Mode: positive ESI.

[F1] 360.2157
strong (>30%): 86.097 [C5H12N+] 135.043 165.054 [C9H9O3+] 360.216 [C21H30NO4+ (precursor)]
medium (5-30%): 112.074 [C6H10NO+] 136.046 149.022 [C8H5O3+] 150.030 166.058 229.120 [C15H17O2+] 257.118 358.200
weak (<5%): 151.038 151.074 [C9H11O2+] 161.058 201.054 227.069 275.126
Identity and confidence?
Ion formula C21H30NO4+; adduct and structure open. Observed at 5.3 min.

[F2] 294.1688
strong (>30%): 131.048 [C9H7O+] 135.043
medium (5-30%): 103.053 [C8H7+] 136.047 161.059 [C10H9O2+] 276.158 [C16H22NO3+ loss of H2O]
weak (<5%): 86.098 117.070 131.083 132.053 145.062 147.118 162.064 175.075 177.092 203.070 207.064 294.168 [C16H24NO4+ (precursor)]
Identity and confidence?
Ion formula C16H24NO4+; adduct and structure open. Likely class: Benzodioxoles. Observed at 5.1 min.

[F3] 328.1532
strong (>30%): 112.075 [C6H10NO+] 135.043 135.079 [C9H11O+] 145.028 [C9H5O2+] 149.022 [C8H5O3+] 177.054 [C10H9O3+] 201.053 [C12H9O3+]
medium (5-30%): 86.096 [C5H12N+] 105.070 [C8H9+] 131.050 143.048 [C10H7O+] 149.059 [C9H9O2+] 185.058 [C12H9O2+] 187.075 [C12H11O2+] 211.036 215.068 225.054 [C14H9O3+] 243.064 [C14H11O4+ loss of C5H11N]
Identity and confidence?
Ion C19H22NO4+, likely [M+H]+ of C19H21NO4; structure open. Observed at 5.2 min.

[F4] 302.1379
strong (>30%): 112.075 [C6H10NO+] 131.048 [C9H7O+] 141.069 [C11H9+] 169.064 [C12H9O+] 175.038 [C10H7O3+] 199.039 [C12H7O3+]
medium (5-30%): 135.043 145.027 [C9H5O2+] 161.059 [C10H9O2+] 163.038 [C9H7O3+] 176.042 187.074 [C12H11O2+] 189.053 [C11H9O3+] 197.059 [C13H9O2+] 215.069 [C13H11O3+ loss of C4H9NO] 217.048 [C12H9O4+ loss of C5H11N] 284.128 [C17H18NO3+ loss of H2O] 302.138 [C17H20NO4+ (precursor)]
Which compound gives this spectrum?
Tentative composition C17H20NO4+. May be an in-source fragment. Observed at 5.3 min.

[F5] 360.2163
strong (>30%): 86.096 [C5H12N+] 135.043 360.217 [C21H30NO4+ (precursor)]
medium (5-30%): 112.075 [C6H10NO+] 136.047 149.023 [C8H5O3+] 229.121 [C15H17O2+] 257.117 [C16H17O3+] 330.169 [C19H24NO4+ loss of C2H6]
weak (<5%): 87.099 107.085 131.049 161.059 173.059 199.111 201.053 275.127 344.184
What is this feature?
Ion formula C21H30NO4+; adduct and structure open. Likely class: Benzodioxoles. Observed at 5.4 min.

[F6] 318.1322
strong (>30%): 149.022 [C8H5O3+] 205.048 [C11H9O4+]
medium (5-30%): 131.048 [C9H7O+] 159.043 [C10H7O2+] 168.101 [C9H14NO2+] 177.054 [C10H9O3+] 206.052
weak (<5%): 103.054 112.075 135.043 147.043 149.059 150.025 175.038 178.057 187.039 201.053 318.133 [C17H20NO5+ (precursor)]
Identity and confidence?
Ion formula C17H20NO5+; adduct and structure open. Observed at 5.6 min.

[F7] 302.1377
strong (>30%): 112.075 [C6H10NO+] 175.038 [C10H7O3+] 199.039 [C12H7O3+]
medium (5-30%): 69.070 [C5H9+] 123.043 [C7H7O2+] 131.048 [C9H7O+] 137.057 145.027 [C9H5O2+] 149.023 [C8H5O3+] 151.039 [C8H7O3+] 154.122 [C9H16NO+] 159.044 161.058 [C10H9O2+] 169.065 176.043 189.053 [C11H9O3+] 217.049 [C12H9O4+ loss of C5H11N] 284.126 [C17H18NO3+ loss of H2O]
What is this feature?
Ion formula C17H20NO4+; adduct and structure open. Observed at 5.5 min.

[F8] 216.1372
strong (>30%): 103.054 [C8H7+] 131.048 [C9H7O+ loss of C5H11N]
medium (5-30%): 132.052 216.137 [C14H18NO+ (precursor)]
weak (<5%): 86.096 104.057 105.044 112.075
What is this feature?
Ion formula C14H18NO+; adduct and structure open. Likely class: Cinnamic acids and derivatives. Observed at 5.6 min.

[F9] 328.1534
strong (>30%): 112.075 [C6H10NO+] 135.043
medium (5-30%): 127.098 129.069 [C10H9+] 141.069 [C11H9+] 143.048 [C10H7O+] 149.023 [C8H5O3+] 157.063 [C11H9O+] 167.048 [C12H7O+] 169.063 [C12H9O+] 173.058 [C11H9O2+] 187.074 [C12H11O2+] 195.044 [C13H7O2+] 197.059 [C13H9O2+] 199.073 215.069 [C13H11O3+] 225.053 [C14H9O3+] 227.069 [C14H11O3+]
Best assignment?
Ion C19H22NO4+, likely [M+H]+ of C19H21NO4; structure open. Observed at 5.3 min.
Possible structures for C19H21NO4 [M+H]+ (probability): O=C(C1OC1C=CC=Cc1ccc2c(c1)OCO2)N1CCCCC1 (in silico), p=0.16 | something else, p=0.84

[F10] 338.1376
strong (>30%): 121.064 [C8H9O+] 135.043 201.054 [C12H9O3+]
medium (5-30%): 103.054 [C8H7+] 115.053 [C9H7+] 143.048 [C10H7O+] 159.043 [C10H7O2+] 171.044 [C11H7O2+] 173.059 [C11H9O2+] 202.056 338.138 [C20H20NO4+ (precursor)]
weak (<5%): 91.052 93.070 [C7H9+] 105.045 122.067 137.059 144.054 145.062
Annotation?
Ion formula C20H20NO4+; adduct and structure open. Likely class: Benzodioxoles. Observed at 5.5 min.

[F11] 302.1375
strong (>30%): 175.038 [C10H7O3+]
medium (5-30%): 112.075 [C6H10NO+] 131.048 [C9H7O+] 151.038 [C8H7O3+] 176.041 199.039 [C12H7O3+] 217.049 [C12H9O4+ loss of C5H11N]
weak (<5%): 69.070 86.096 137.059 147.044 152.106 159.043 [C10H7O2+] 161.059 189.052 200.044 218.051 284.126
Identity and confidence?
Ion formula C17H20NO4+; adduct and structure open. Observed at 5.5 min.

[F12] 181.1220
strong (>30%): 91.054 [C7H7+ loss of C4H10O2] 105.069 [C8H9+ loss of C3H8O2] 107.085 [C8H11+ loss of C3H6O2] 119.084 [C9H11+ loss of C2H6O2] 121.101 [C9H13+ loss of C2H4O2] 135.117 [C10H15+ loss of CH2O2] 163.111 [C11H15O+ loss of H2O] 181.122 [C11H17O2+ (precursor)]
medium (5-30%): 67.055 93.070 [C7H9+ loss of C4H8O2] 95.048 [C6H7O+ loss of C5H10O] 95.086 [C7H11+ loss of C4H6O2] 105.044 121.065 [C8H9O+ loss of C3H8O] 123.081 [C8H11O+ loss of C3H6O] 125.059 [C7H9O2+ loss of C4H8] 139.074 [C8H11O2+ loss of C3H6] 145.101 [C11H13+ loss of 2 H2O]
What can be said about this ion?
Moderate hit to Dihydroactinidiolide, CC1(C)CCCC2(C)OC(=O)C=C12; C11H16O2 as [M+H]+. The formula is firmer than the structure. Compound class: Benzofurans. Observed at 5.1 min.

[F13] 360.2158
strong (>30%): 86.096 [C5H12N+] 135.043 360.216 [C21H30NO4+ (precursor)]
medium (5-30%): 112.075 [C6H10NO+] 136.047 229.122 [C15H17O2+] 257.116 [C16H17O3+] 330.169 [C19H24NO4+ loss of C2H6]
weak (<5%): 87.099 107.085 [C8H11+] 131.049 149.022 161.059 165.054 [C9H9O3+] 173.059 199.111 227.070 275.127
Annotation?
Ion formula C21H30NO4+; adduct and structure open. Likely class: Benzodioxoles. Observed at 5.3 min.

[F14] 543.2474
strong (>30%): 201.054 [C12H9O3+] 272.127 [C16H18NO3+] 273.130
medium (5-30%): 135.043
weak (<5%): 173.059 202.057 274.133
Best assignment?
Ion formula C32H35N2O6+; adduct and structure open. Likely class: Benzodioxoles. Observed at 5.6 min.

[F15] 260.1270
strong (>30%): 145.028 [C9H5O2+] 175.038 [C10H7O3+ (piece *C(=O)C=Cc1ccc2c(c1)OCO2)]
medium (5-30%): 117.033 [C8H5O+] 147.043 [C9H7O2+ coumaroyl acylium] 163.038 [C9H7O3+ caffeoyl acylium] 176.041 260.127 [C15H18NO3+ (precursor)]
weak (<5%): 86.096 [C5H12N+ (piece *N1CCCCC1)] 89.038 [C7H5+] 112.075 [C6H10NO+ (piece *C(=O)N1CCCCC1)] 118.036 135.043 146.031 164.041
What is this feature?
Level 2: Ilepcimide | C15H17NO3 | [M+H]+ | O=C(C=Cc1ccc2c(c1)OCO2)N1CCCCC1. Class: Phenylpropanoids and polyketides > Cinnamic acids and derivatives. Observed at 5.5 min.

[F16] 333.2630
strong (>30%): 81.070 [C6H9+] 93.069 [C7H9+] 95.085 [C7H11+] 107.085 [C8H11+] 109.101 [C8H13+] 112.074 121.099 135.043 135.116 [C10H15+] 147.115 [C11H15+] 149.132 [C11H17+] 261.220 [C18H29O+ loss of H8O4] 276.099 279.230 [C18H31O2+ loss of 3 H2O] 333.260 [C18H37O5+ (precursor)]
medium (5-30%): 119.085 [C9H11+] 123.117 [C9H15+] 175.038
Identity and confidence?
Ion C18H37O5+, likely [M+H]+ of C18H36O5; structure open. Likely class: Fatty Acyls. Observed at 5.1 min.

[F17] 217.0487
strong (>30%): 174.030 [C10H6O3+•] 202.025 [C11H6O4+•]
medium (5-30%): 118.041 146.035 203.028 217.048 [C12H9O4+ (precursor)]
weak (<5%): 90.046 115.054 [C9H7+] 131.048 [C9H7O+ loss of C3H2O3] 145.028 156.019 161.059 [C10H9O2+ loss of C2O2] 173.059 [C11H9O2+ loss of CO2] 175.034
What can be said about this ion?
Neutral formula C12H8O4 ([M+H]+); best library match Bergapten, SMILES COc1c2ccoc2cc2oc(=O)ccc12. Alternative with the same formula: Isobergaptene (COc1cc2occc2c2oc(=O)ccc12). Class: Phenylpropanoids and polyketides > Coumarins and derivatives. Observed at 5.2 min.

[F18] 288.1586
strong (>30%): 137.059 [C8H9O2+] 203.069 [C12H11O3+ loss of C5H11N]
medium (5-30%): 115.054 [C9H7+] 143.048 [C10H7O+] 160.051 [C10H8O2+•] 161.058 [C10H9O2+] 171.043 [C11H7O2+] 175.074 [C11H11O2+] 188.046 [C11H8O3+•] 204.073 288.159 [C17H22NO3+ (precursor)]
weak (<5%): 112.075 138.062 144.054 147.079 151.098 152.106 [C9H14NO+] 172.048
What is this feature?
Ion formula C17H22NO3+; adduct and structure open. Likely class: Phenols. Observed at 5.3 min.

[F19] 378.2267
strong (>30%): 86.096 [C5H12N+] 135.043 360.216 [C21H30NO4+ loss of H2O]
medium (5-30%): 136.046 173.059 [C11H9O2+] 229.121 [C15H17O2+] 257.116 275.127 [C16H19O4+] 361.217
weak (<5%): 87.099 107.085 [C8H11+] 112.075 [C6H10NO+] 131.048 154.123 161.059 175.039 187.073 199.111 [C14H15O+]
What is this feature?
Ion C21H32NO5+, likely [M+H]+ of C21H31NO5; structure open. Likely class: Benzodioxoles. Observed at 5.4 min.
Possible structures for C21H31NO5 [M+H]+ (probability): O=C(CCCCCCC(O)C(O)c1ccc2c(c1)OCO2)N1CCCCC1 (in silico), p=0.19 | something else, p=0.81

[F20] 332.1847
strong (>30%): 86.096 [C5H12N+] 98.060 [C5H8NO+] 135.043 199.040 201.090 [C13H13O2+] 270.111 [C16H16NO3+ loss of C3H10O]
medium (5-30%): 112.075 [C6H10NO+] 131.049 [C9H7O+] 149.022 [C8H5O3+] 159.043 [C10H7O2+] 161.059 [C10H9O2+] 171.080 [C12H11O+] 175.038 [C10H7O3+] 189.054 [C11H9O3+] 201.054 [C12H9O3+] 229.084 [C14H13O3+] 231.029 332.184 [C19H26NO4+ (precursor)]
What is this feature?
Ion formula C19H26NO4+; adduct and structure open. Likely class: Benzodioxoles. Observed at 5.4 min.

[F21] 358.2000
strong (>30%): 135.043 358.199 [C21H28NO4+ (precursor)]
medium (5-30%): 86.097 [C5H12N+] 112.075 [C6H10NO+] 133.064 [C9H9O+] 136.047 149.022 [C8H5O3+] 185.059 [C12H9O2+] 201.053 [C12H9O3+] 213.091 [C14H13O2+]
weak (<5%): 131.049 [C9H7O+] 151.073 161.058 173.061 175.040 181.123 227.108 356.181
What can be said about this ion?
Ion formula C21H28NO4+; adduct and structure open. Likely class: Benzodioxoles. Observed at 5.2 min.

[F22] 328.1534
strong (>30%): 112.075 [C6H10NO+] 131.049 [C9H7O+] 135.044 149.022 [C8H5O3+] 157.064 [C11H9O+] 183.043 [C12H7O2+] 185.059 [C12H9O2+] 187.075 [C12H11O2+] 201.053 [C12H9O3+] 211.038 [C13H7O3+] 215.070 [C13H11O3+] 328.152 [C19H22NO4+ (precursor)]
medium (5-30%): 86.096 [C5H12N+] 169.064 [C12H9O+] 227.069 [C14H11O3+] 241.048 [C14H9O4+ loss of C5H13N] 243.028 245.079 [C14H13O4+ loss of C5H9N]
Identity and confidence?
Ion C19H22NO4+, likely [M+H]+ of C19H21NO4; structure open. Likely class: Benzodioxoles. Observed at 5.5 min.
Possible structures for C19H21NO4 [M+H]+ (probability): O=C(C=CC1OC1C=Cc1ccc2c(c1)OCO2)N1CCCCC1 (in silico), p=0.14 | something else, p=0.86

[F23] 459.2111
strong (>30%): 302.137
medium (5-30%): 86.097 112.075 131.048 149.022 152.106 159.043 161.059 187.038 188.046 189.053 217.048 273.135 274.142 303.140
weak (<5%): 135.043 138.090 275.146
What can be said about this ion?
No annotation. Observed at 5.5 min.

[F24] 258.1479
strong (>30%): 173.059 [C11H9O2+ loss of C5H11N]
medium (5-30%): 107.049 [C7H7O+] 117.069 [C9H9+] 131.048 [C9H7O+] 145.064 [C10H9O+] 151.098 152.106 [C9H14NO+] 155.060 174.062 258.148 [C16H20NO2+ (precursor)]
weak (<5%): 112.075 115.054 [C9H7+] 118.073 127.054 144.057 146.068 150.090 156.063
Best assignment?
Ion formula C16H20NO2+; adduct and structure open. Observed at 5.2 min.

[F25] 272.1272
strong (>30%): 115.053 [C9H7+] 135.043 143.048 [C10H7O+] 171.043 [C11H7O2+] 201.054 [C12H9O3+ (piece *C(=O)C=CC=Cc1ccc2c(c1)OCO2)]
medium (5-30%): 136.047 137.082 159.043 [C10H7O2+] 173.059 [C11H9O2+ (piece *C=CC=Cc1ccc2c(c1)OCO2)] 202.057 272.127 [C16H18NO3+ (precursor)]
weak (<5%): 98.059 [C5H8NO+ (piece *C(=O)N1CCCC1)] 116.057 117.069 [C9H9+] 136.075 [C8H10NO+] 144.051 155.059 172.046
Best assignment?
Level 2: Piperyline | C16H17NO3 | [M+H]+ | O=C(C=CC=Cc1ccc2c(c1)OCO2)N1CCCC1. Belongs to Benzodioxoles. Observed at 5.6 min.

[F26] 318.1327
strong (>30%): 149.022 [C8H5O3+] 205.048 [C11H9O4+]
medium (5-30%): 112.075 [C6H10NO+] 131.048 [C9H7O+] 150.026 159.043 [C10H7O2+] 168.101 [C9H14NO2+] 175.038 [C10H7O3+] 177.054 [C10H9O3+] 201.053 [C12H9O3+] 206.052
weak (<5%): 115.054 135.043 147.043 [C9H7O2+] 149.059 161.060 178.057 187.074
Identity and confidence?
Ion formula C17H20NO5+; adduct and structure open. Observed at 5.6 min.

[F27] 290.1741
strong (>30%): 137.059 [C8H9O2+]
medium (5-30%): 138.063 138.090 [C8H12NO+] 154.122 [C9H16NO+] 290.174 [C17H24NO3+ (precursor)]
weak (<5%): 86.097 112.075 122.035 131.048 139.094 152.106 153.114 163.075
Annotation?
Ion formula C17H24NO3+; adduct and structure open. Likely class: Phenols. Observed at 5.2 min.

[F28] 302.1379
strong (>30%): 112.075 [C6H10NO+] 141.070 [C11H9+] 154.122 [C9H16NO+] 169.064 [C12H9O+] 175.038 [C10H7O3+] 199.037 [C12H7O3+]
medium (5-30%): 86.097 [C5H12N+] 123.043 [C7H7O2+] 131.049 [C9H7O+] 135.043 137.058 [C8H9O2+] 145.028 [C9H5O2+] 147.113 149.021 176.041 191.070 [C11H11O3+] 201.054 [C12H9O3+] 215.070 [C13H11O3+ loss of C4H9NO]
Which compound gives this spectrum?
Ion C17H20NO4+, likely [M+H]+ of C17H19NO4; structure open. Observed at 5.4 min.

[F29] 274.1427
strong (>30%): 135.043
medium (5-30%): 115.054 [C9H7+] 124.075 136.047 143.048 [C10H7O+] 171.043 [C11H7O2+] 201.054 [C12H9O3+ loss of C4H11N] 274.142 [C16H20NO3+ (precursor)]
weak (<5%): 105.034 125.078 131.049 138.091 139.098 159.043 [C10H7O2+] 161.059 173.059 [C11H9O2+] 202.057 272.127
Which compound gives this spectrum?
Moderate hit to Piperlonguminine, CC(C)CNC(=O)C=CC=Cc1ccc2c(c1)OCO2; C16H19NO3 as [M+H]+. The formula is firmer than the structure. Belongs to Benzodioxoles. May be an in-source fragment of F23. Observed at 5.5 min.

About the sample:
Source given for the study: food metagenome
Instrument: maXis
Preparation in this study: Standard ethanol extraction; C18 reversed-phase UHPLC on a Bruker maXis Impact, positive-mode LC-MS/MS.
Study design: Untargeted metabolomics of diverse complex food samples, including condiments, sauces, spices and sweeteners, extracted with ethanol. The study is a survey of food chemistry with no designed group comparison.
Method: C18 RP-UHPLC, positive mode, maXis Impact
Extract: ethanol
Study: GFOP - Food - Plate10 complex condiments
Keywords: Global FoodOmics, GFOP, food, complex, condiment, metabolome
MassIVE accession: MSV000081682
